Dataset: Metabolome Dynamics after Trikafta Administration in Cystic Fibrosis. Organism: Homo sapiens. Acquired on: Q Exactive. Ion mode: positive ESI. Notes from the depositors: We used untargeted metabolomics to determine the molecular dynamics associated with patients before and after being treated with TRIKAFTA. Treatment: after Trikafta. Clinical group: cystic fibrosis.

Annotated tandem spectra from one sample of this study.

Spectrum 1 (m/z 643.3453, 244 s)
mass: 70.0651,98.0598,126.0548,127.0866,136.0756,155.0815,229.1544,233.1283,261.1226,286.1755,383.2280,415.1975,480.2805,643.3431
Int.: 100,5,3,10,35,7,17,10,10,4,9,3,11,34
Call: Likely formula C32H46N6O8 ([M+H]+, ion C32H47N6O8+). Class: Polypeptides.
Structure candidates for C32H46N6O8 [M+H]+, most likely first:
  CCC(C)C(NC(=O)C1CCCN1C(=O)CNC(=O)C1CCCN1C(=O)C1CCCN1C(=O)C(N)Cc1ccc(O)cc1)C(=O)O (in silico) 9%
  CC(C)CC(NC(=O)C1CCCN1C(=O)CNC(=O)C1CCCN1C(=O)C1CCCN1C(=O)C(N)Cc1ccc(O)cc1)C(=O)O (in silico) 7%
  other 84%

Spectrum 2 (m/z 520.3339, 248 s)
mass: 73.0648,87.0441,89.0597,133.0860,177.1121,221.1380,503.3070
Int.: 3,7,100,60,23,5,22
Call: The precursor loses H3N (ammonia) to 503.3070. [M+NH4]+, C22H46O12, OCCOCCOCCOCCOCCOCCOCCOCCOCCOCCOCCO, undecaethylene glycol [level 2] Isomers are not excluded. Belongs to Organic oxygen compounds / Organooxygen compounds.

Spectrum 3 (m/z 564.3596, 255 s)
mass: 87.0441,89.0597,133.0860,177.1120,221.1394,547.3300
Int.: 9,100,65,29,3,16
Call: [M+NH4]+, C24H50O13, C(COCCOCCOCCOCCOCCO)OCCOCCOCCOCCOCCOCCO, dodecaethylene glycol [level 2]. (Organic oxygen compounds > Organooxygen compounds)

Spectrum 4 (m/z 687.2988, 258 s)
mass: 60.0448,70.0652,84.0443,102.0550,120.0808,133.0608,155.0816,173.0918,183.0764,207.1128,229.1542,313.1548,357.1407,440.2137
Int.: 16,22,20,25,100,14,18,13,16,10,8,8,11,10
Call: Fragments: 155.0816 C7H11N2O2+, 120.0808 C8H10N+, 102.0550 C4H8NO2+, 84.0443 C4H6NO+, 70.0652 C4H8N+, 60.0448 C2H6NO+. Likely formula C32H42N6O11 ([M+H]+, ion C32H43N6O11+).
Structure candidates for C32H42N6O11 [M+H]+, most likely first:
  CC(NC(=O)C(N)CCC(=O)O)C(=O)NC(CO)C(=O)NC(CO)C(=O)NC(Cc1ccccc1)C(=O)NC(Cc1ccccc1)C(=O)O (in silico) 12%
  CC(O)C(=O)NC(CCC(N)=O)C(=O)NC(CO)C(=O)NC(CO)C(=O)NC(Cc1ccccc1)C(=O)NC(Cc1ccccc1)C(=O)O (in silico) 4%
  other 84%

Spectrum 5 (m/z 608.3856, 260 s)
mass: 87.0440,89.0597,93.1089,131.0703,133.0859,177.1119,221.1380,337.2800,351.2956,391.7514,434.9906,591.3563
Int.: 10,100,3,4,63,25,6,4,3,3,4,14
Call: Formula C26H54O14, ion [M+NH4]+. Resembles HO-PEG13-OH (OCCOCCOCCOCCOCCOCCOCCOCCOCCOCCOCCOCCOCCO) but not peak for peak; possibly an isomer.

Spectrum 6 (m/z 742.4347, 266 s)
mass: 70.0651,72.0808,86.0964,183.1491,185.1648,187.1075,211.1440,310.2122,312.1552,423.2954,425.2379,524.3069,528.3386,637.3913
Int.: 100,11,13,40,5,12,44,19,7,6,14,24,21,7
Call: Likely formula C34H59N7O11 ([M+H]+, ion C34H60N7O11+). Class: Carboxylic acids and derivatives.

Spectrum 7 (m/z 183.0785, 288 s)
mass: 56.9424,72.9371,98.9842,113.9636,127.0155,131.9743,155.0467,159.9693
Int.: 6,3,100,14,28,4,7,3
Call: [M+H]+ of C6H15O4P: Triethyl phosphate, CCOP(=O)(OCC)OCC. Class: Organic phosphoric acids and derivatives.
Structure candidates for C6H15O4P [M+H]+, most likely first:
  Triethyl phosphate, CCOP(=O)(OCC)OCC 97%
  other 3%

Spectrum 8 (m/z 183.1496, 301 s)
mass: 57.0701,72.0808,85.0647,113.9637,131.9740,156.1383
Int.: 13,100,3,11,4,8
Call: Likely formula C10H18N2O ([M+H]+, ion C10H19N2O+).

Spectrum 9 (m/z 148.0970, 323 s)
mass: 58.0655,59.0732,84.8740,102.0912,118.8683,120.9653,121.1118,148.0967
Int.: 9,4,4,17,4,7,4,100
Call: Fragments: 102.0912 C5H12NO+, 58.0655 C3H8N+. Composition C6H14NO3+; not identified further.

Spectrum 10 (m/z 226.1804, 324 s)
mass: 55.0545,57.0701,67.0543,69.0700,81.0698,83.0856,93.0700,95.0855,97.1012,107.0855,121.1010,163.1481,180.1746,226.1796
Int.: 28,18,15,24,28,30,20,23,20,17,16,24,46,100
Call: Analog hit: FA 13:1;O2 | [M+H-H2O]+ | delta -0.9840 | +HN -O. Ion formula C13H24NO2+. Suggests O replaced by NH (such as acid to amide). The link is tentative.

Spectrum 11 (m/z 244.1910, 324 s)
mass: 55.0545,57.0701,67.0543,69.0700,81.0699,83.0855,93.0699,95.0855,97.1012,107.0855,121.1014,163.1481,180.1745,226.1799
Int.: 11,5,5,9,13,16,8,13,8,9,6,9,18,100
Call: Peaks explained: 226.1799 C13H24NO2+, 180.1745 C12H22N+, 95.0855 C7H11+, 83.0855 C6H11+, 81.0699 C6H9+, 55.0545 C4H7+. Likely formula C13H25NO3 ([M+H]+, ion C13H26NO3+). Class: Fatty Acyls.
Structure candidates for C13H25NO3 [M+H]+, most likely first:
  13-amino-13-oxotridecanoic acid, NC(=O)CCCCCCCCCCCC(=O)O (in silico) 21%
  other 79%

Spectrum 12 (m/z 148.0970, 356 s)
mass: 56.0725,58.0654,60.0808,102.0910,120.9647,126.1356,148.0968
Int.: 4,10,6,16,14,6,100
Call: Composition C6H14NO3+; not identified further.
